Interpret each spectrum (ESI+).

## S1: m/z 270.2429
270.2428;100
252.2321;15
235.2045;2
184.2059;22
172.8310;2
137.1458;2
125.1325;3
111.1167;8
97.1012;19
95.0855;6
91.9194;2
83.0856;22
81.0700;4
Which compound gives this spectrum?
Ion formula C16H32NO2+; adduct and structure open. Confidence 0.99. Retention time: 284 s.
Peak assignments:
270.2428 = C16H32NO2+ (precursor)
252.2321 = C16H30NO+ (H2O lost)
184.2059 = C12H26N+ (C4H6O2 lost)
125.1325 = C9H17+ (C7H15NO2 lost)
111.1167 = C8H15+ (C8H17NO2 lost)
97.1012 = C7H13+ (C9H19NO2 lost)
95.0855 = C7H11+ (C9H21NO2 lost)
83.0856 = C6H11+ (C10H21NO2 lost)
81.0700 = C6H9+ (C10H23NO2 lost)

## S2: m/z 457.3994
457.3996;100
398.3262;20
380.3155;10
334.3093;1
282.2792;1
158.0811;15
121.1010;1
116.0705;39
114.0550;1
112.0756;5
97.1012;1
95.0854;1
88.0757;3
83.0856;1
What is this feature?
Ion formula C26H53N2O4+; adduct and structure open. Confidence 0.99. Retention time: 290 s.
Peak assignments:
457.3996 = C26H53N2O4+ (precursor)
398.3262 = C23H44NO4+ (C3H9N lost)
380.3155 = C23H42NO3+ (C3H11NO lost)
158.0811 = C7H12NO3+
116.0705 = C5H10NO2+
112.0756 = C6H10NO+
88.0757 = C4H10NO+

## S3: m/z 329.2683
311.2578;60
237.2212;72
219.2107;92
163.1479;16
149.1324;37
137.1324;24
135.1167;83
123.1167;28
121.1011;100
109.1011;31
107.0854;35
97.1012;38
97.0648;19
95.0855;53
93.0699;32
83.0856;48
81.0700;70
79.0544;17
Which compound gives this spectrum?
Ion formula C19H37O4+; adduct and structure open. Class: Glycerolipids. Confidence 1.00. Retention time: 294 s.
Peak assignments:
311.2578 = C19H35O3+ (H2O lost)
237.2212 = C16H29O+ (C3H8O3 lost)
219.2107 = C16H27+ (C3H10O4 lost)
163.1479 = C12H19+ (C7H18O4 lost)
149.1324 = C11H17+ (C8H20O4 lost)
137.1324 = C10H17+ (C9H20O4 lost)
135.1167 = C10H15+ (C9H22O4 lost)
123.1167 = C9H15+
121.1011 = C9H13+
109.1011 = C8H13+
107.0854 = C8H11+
97.1012 = C7H13+
97.0648 = C6H9O+
95.0855 = C7H11+
93.0699 = C7H9+
83.0856 = C6H11+
81.0700 = C6H9+
79.0544 = C6H7+

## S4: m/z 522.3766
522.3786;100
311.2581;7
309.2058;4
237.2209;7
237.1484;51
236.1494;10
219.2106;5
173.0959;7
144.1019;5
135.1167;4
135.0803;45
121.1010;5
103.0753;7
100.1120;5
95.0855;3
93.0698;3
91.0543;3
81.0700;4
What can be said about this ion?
LDGTS 20:4, C30H51NO6, [M+H]+; lyso-DGTS or lyso-DGTA betaine lipid by its class-specific fragments. Retention time: 298 s.
Peak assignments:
522.3786 = C30H52NO6+ (precursor)
311.2581 = C19H35O3+
309.2058 = C18H29O4+
237.2209 = C16H29O+
237.1484 = C14H21O3+
236.1494 = C10H22NO5+
219.2106 = C16H27+
173.0959 = C12H13O+
144.1019 = C7H14NO2+
135.1167 = C10H15+
135.0803 = C9H11O+
121.1010 = C9H13+
103.0753 = C5H11O2+
100.1120 = C6H14N+
95.0855 = C7H11+
93.0698 = C7H9+
91.0543 = C7H7+
81.0700 = C6H9+

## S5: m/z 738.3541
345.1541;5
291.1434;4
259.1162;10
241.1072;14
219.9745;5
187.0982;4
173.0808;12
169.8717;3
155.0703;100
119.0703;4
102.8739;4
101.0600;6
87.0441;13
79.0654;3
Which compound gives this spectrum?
C33H56NO17+; most likely C33H52O17 as [M+NH4]+. No structure assigned. Class: Carboxylic acids and derivatives. Confidence 0.97. Retention time: 280 s.
Peak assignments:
345.1541 = C16H25O8+
291.1434 = C13H23O7+
241.1072 = C12H17O5+
173.0808 = C8H13O4+
155.0703 = C8H11O3+
101.0600 = C5H9O2+
87.0441 = C4H7O2+
Structure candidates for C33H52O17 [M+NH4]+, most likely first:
19% COC(=O)CC(C)OC(=O)CC(C)OC(=O)CC(C)OC(=O)CC(C)OC(=O)CC(C)OC(=O)CC(C)OC(=O)CC(C)OC(=O)CC(C)O (in silico)
81% other

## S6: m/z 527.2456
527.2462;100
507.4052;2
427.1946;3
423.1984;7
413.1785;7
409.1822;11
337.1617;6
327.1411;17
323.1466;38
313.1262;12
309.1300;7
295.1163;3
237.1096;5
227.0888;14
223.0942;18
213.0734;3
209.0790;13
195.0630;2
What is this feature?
C24H40NaO11+; most likely C24H40O11 as [M+Na]+. No structure assigned. Confidence 0.94. Retention time: 275 s.
Peak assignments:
527.2462 = C24H40NaO11+ (precursor)
423.1984 = C20H32NaO8+ (C4H8O3 lost)
413.1785 = C18H30NaO9+ (C6H10O2 lost)
409.1822 = C19H30NaO8+ (C5H10O3 lost)
337.1617 = C16H26NaO6+ (C8H14O5 lost)
327.1411 = C14H24NaO7+
323.1466 = C15H24NaO6+
313.1262 = C13H22NaO7+
309.1300 = C14H22NaO6+
237.1096 = C11H18NaO4+
227.0888 = C9H16NaO5+
223.0942 = C10H16NaO4+
213.0734 = C8H14NaO5+
209.0790 = C9H14NaO4+
195.0630 = C8H12NaO4+

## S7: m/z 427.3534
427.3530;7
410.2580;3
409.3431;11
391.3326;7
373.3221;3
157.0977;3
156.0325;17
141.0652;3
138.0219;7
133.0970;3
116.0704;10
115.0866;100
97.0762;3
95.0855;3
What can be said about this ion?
C24H47N2O4+; most likely C24H46N2O4 as [M+H]+. No structure assigned. Class: Carboxylic acids and derivatives. Confidence 0.95. Retention time: 279 s.
Peak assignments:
427.3530 = C24H47N2O4+ (precursor)
409.3431 = C24H45N2O3+ (H2O lost)
391.3326 = C24H43N2O2+ (2 H2O lost)
116.0704 = C5H10NO2+
115.0866 = C5H11N2O+

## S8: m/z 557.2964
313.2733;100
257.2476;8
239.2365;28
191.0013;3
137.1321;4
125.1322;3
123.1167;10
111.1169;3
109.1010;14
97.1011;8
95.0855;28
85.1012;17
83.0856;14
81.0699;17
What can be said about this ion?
C25H49O11S+; most likely C25H48O11S as [M+H]+. No structure assigned. Class: Glycerolipids. Confidence 0.95. Retention time: 289 s.
Peak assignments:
313.2733 = C19H37O3+
257.2476 = C16H33O2+
239.2365 = C16H31O+
123.1167 = C9H15+
109.1010 = C8H13+
97.1011 = C7H13+
95.0855 = C7H11+
85.1012 = C6H13+
83.0856 = C6H11+
81.0699 = C6H9+

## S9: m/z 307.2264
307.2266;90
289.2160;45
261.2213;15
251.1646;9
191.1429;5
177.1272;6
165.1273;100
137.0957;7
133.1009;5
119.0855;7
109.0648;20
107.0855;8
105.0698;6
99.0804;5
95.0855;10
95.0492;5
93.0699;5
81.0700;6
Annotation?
Ion formula C19H31O3+; adduct and structure open. Confidence 1.00. Retention time: 291 s.
Peak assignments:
307.2266 = C19H31O3+ (precursor)
289.2160 = C19H29O2+ (H2O lost)
261.2213 = C18H29O+ (CH2O2 lost)
251.1646 = C15H23O3+ (C4H8 lost)
191.1429 = C13H19O+ (C6H12O2 lost)
177.1272 = C12H17O+ (C7H14O2 lost)
165.1273 = C11H17O+ (C8H14O2 lost)
137.0957 = C9H13O+ (C10H18O2 lost)
133.1009 = C10H13+ (C9H18O3 lost)
119.0855 = C9H11+ (C10H20O3 lost)
109.0648 = C7H9O+ (C12H22O2 lost)
107.0855 = C8H11+
105.0698 = C8H9+
99.0804 = C6H11O+
95.0855 = C7H11+
95.0492 = C6H7O+
93.0699 = C7H9+
81.0700 = C6H9+

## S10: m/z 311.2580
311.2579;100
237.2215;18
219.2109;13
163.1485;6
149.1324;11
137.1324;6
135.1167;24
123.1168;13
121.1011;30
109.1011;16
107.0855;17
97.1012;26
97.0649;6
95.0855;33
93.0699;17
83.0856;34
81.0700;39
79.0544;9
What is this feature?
Ion formula C19H35O3+; adduct and structure open. Class: Glycerolipids. Confidence 1.00. Retention time: 291 s.
Peak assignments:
311.2579 = C19H35O3+ (precursor)
237.2215 = C16H29O+ (C3H6O2 lost)
219.2109 = C16H27+ (C3H8O3 lost)
163.1485 = C12H19+ (C7H16O3 lost)
149.1324 = C11H17+ (C8H18O3 lost)
137.1324 = C10H17+ (C9H18O3 lost)
135.1167 = C10H15+ (C9H20O3 lost)
123.1168 = C9H15+ (C10H20O3 lost)
121.1011 = C9H13+ (C10H22O3 lost)
109.1011 = C8H13+
107.0855 = C8H11+
97.1012 = C7H13+
97.0649 = C6H9O+
95.0855 = C7H11+
93.0699 = C7H9+
83.0856 = C6H11+
81.0700 = C6H9+
79.0544 = C6H7+

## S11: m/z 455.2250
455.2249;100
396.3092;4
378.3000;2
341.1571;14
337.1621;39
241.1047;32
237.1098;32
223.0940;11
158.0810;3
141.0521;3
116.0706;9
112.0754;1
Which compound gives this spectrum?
C21H36NaO9+; most likely C21H36O9 as [M+Na]+. No structure assigned. Confidence 0.98. Retention time: 275 s.
Peak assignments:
455.2249 = C21H36NaO9+ (precursor)
341.1571 = C15H26NaO7+ (C6H10O2 lost)
337.1621 = C16H26NaO6+ (C5H10O3 lost)
241.1047 = C10H18NaO5+
237.1098 = C11H18NaO4+
223.0940 = C10H16NaO4+
141.0521 = C5H10NaO3+

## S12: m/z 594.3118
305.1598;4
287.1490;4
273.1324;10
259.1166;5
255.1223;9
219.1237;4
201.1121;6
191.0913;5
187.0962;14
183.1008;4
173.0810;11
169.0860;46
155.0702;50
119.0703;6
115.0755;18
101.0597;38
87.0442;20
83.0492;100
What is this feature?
C27H48NO13+; most likely C27H44O13 as [M+NH4]+. No structure assigned. Confidence 0.99. Retention time: 277 s.
Peak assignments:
287.1490 = C14H23O6+
273.1324 = C13H21O6+
259.1166 = C12H19O6+
255.1223 = C13H19O5+
201.1121 = C10H17O4+
191.0913 = C8H15O5+
187.0962 = C9H15O4+
173.0810 = C8H13O4+
169.0860 = C9H13O3+
155.0702 = C8H11O3+
119.0703 = C5H11O3+
115.0755 = C6H11O2+
101.0597 = C5H9O2+
87.0442 = C4H7O2+
83.0492 = C5H7O+

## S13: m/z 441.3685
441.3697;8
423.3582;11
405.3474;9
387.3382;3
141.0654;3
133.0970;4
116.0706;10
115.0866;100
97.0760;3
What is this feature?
C25H49N2O4+; most likely C25H48N2O4 as [M+H]+. No structure assigned. Class: Carboxylic acids and derivatives. Confidence 0.94. Retention time: 290 s.
Peak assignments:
441.3697 = C25H49N2O4+ (precursor)
423.3582 = C25H47N2O3+ (H2O lost)
405.3474 = C25H45N2O2+ (2 H2O lost)
116.0706 = C5H10NO2+
115.0866 = C5H11N2O+

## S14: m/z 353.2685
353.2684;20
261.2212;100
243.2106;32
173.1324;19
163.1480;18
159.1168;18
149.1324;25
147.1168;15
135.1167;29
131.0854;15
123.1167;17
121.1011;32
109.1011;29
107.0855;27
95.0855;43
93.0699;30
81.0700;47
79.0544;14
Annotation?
Ion formula C21H37O4+; adduct and structure open. Class: Fatty Acyls. Confidence 1.00. Retention time: 285 s.
Peak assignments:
353.2684 = C21H37O4+ (precursor)
261.2212 = C18H29O+ (C3H8O3 lost)
243.2106 = C18H27+ (C3H10O4 lost)
173.1324 = C13H17+ (C8H20O4 lost)
163.1480 = C12H19+ (C9H18O4 lost)
159.1168 = C12H15+ (C9H22O4 lost)
149.1324 = C11H17+
147.1168 = C11H15+
135.1167 = C10H15+
131.0854 = C10H11+
123.1167 = C9H15+
121.1011 = C9H13+
109.1011 = C8H13+
107.0855 = C8H11+
95.0855 = C7H11+
93.0699 = C7H9+
81.0700 = C6H9+
79.0544 = C6H7+

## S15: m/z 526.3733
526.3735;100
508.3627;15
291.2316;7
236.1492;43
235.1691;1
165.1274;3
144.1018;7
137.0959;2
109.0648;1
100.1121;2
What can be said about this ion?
C29H52NO7+; most likely C29H51NO7 as [M+H]+. No structure assigned. Confidence 0.71. Retention time: 296 s.
Peak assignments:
526.3735 = C29H52NO7+ (precursor)
508.3627 = C29H50NO6+ (H2O lost)
291.2316 = C19H31O2+
236.1492 = C10H22NO5+
165.1274 = C11H17O+
144.1018 = C7H14NO2+
100.1121 = C6H14N+

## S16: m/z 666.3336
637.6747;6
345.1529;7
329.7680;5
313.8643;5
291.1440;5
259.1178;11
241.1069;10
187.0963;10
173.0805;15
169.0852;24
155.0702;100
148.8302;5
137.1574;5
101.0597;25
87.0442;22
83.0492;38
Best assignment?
C30H52NO15+; most likely C30H48O15 as [M+NH4]+. No structure assigned. Class: Carboxylic acids and derivatives. Confidence 0.95. Retention time: 278 s.
Peak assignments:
345.1529 = C16H25O8+
291.1440 = C13H23O7+
259.1178 = C12H19O6+
241.1069 = C12H17O5+
187.0963 = C9H15O4+
173.0805 = C8H13O4+
169.0852 = C9H13O3+
155.0702 = C8H11O3+
101.0597 = C5H9O2+
87.0442 = C4H7O2+
83.0492 = C5H7O+

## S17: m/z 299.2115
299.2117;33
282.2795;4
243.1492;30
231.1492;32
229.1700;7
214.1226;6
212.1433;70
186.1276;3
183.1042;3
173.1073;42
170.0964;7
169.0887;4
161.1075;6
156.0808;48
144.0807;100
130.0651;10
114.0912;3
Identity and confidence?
C19H27N2O+; most likely C19H26N2O as [M+H]+. No structure assigned. Class: Indoles and derivatives. Confidence 0.99. Retention time: 288 s.
Peak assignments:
299.2117 = C19H27N2O+ (precursor)
243.1492 = C15H19N2O+ (C4H8 lost)
231.1492 = C14H19N2O+ (C5H8 lost)
229.1700 = C15H21N2+ (C4H6O lost)
214.1226 = C14H16NO+ (C5H11N lost)
212.1433 = C15H18N+ (C4H9NO lost)
173.1073 = C11H13N2+ (C8H14O lost)
170.0964 = C12H12N+ (C7H15NO lost)
161.1075 = C10H13N2+ (C9H14O lost)
156.0808 = C11H10N+ (C8H17NO lost)
144.0807 = C10H10N+ (C9H17NO lost)
130.0651 = C9H8N+ (C10H19NO lost)

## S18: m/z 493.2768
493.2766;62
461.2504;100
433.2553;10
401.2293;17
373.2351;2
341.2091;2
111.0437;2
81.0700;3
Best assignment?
C25H42NaO8+; most likely C25H42O8 as [M+Na]+. No structure assigned. Confidence 0.99. Retention time: 284 s.
Peak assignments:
493.2766 = C25H42NaO8+ (precursor)
461.2504 = C24H38NaO7+ (CH4O lost)
433.2553 = C23H38NaO6+ (C2H4O2 lost)
401.2293 = C22H34NaO5+ (C3H8O3 lost)

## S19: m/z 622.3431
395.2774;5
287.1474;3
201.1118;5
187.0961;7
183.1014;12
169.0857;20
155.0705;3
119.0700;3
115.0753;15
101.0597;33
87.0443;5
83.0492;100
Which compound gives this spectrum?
C29H52NO13+; most likely C29H48O13 as [M+NH4]+. No structure assigned. Class: Carboxylic acids and derivatives. Confidence 0.97. Retention time: 299 s.
Peak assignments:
395.2774 = C23H39O5+
201.1118 = C10H17O4+
187.0961 = C9H15O4+
183.1014 = C10H15O3+
169.0857 = C9H13O3+
115.0753 = C6H11O2+
101.0597 = C5H9O2+
87.0443 = C4H7O2+
83.0492 = C5H7O+

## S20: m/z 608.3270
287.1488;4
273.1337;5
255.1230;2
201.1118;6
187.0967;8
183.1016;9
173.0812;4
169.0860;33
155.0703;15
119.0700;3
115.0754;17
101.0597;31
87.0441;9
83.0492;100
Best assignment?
C28H50NO13+; most likely C28H46O13 as [M+NH4]+. No structure assigned. Class: Carboxylic acids and derivatives. Confidence 0.99. Retention time: 287 s.
Peak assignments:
287.1488 = C14H23O6+
273.1337 = C13H21O6+
201.1118 = C10H17O4+
187.0967 = C9H15O4+
183.1016 = C10H15O3+
173.0812 = C8H13O4+
169.0860 = C9H13O3+
155.0703 = C8H11O3+
115.0754 = C6H11O2+
101.0597 = C5H9O2+
87.0441 = C4H7O2+
83.0492 = C5H7O+

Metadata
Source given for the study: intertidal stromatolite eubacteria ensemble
Instrument: Q Exactive
Preparation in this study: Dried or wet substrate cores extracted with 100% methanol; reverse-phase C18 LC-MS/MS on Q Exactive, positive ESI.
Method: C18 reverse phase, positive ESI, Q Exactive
Material: stromatolite substrate core
Extract: methanol (100%)
Core depth: top
Title: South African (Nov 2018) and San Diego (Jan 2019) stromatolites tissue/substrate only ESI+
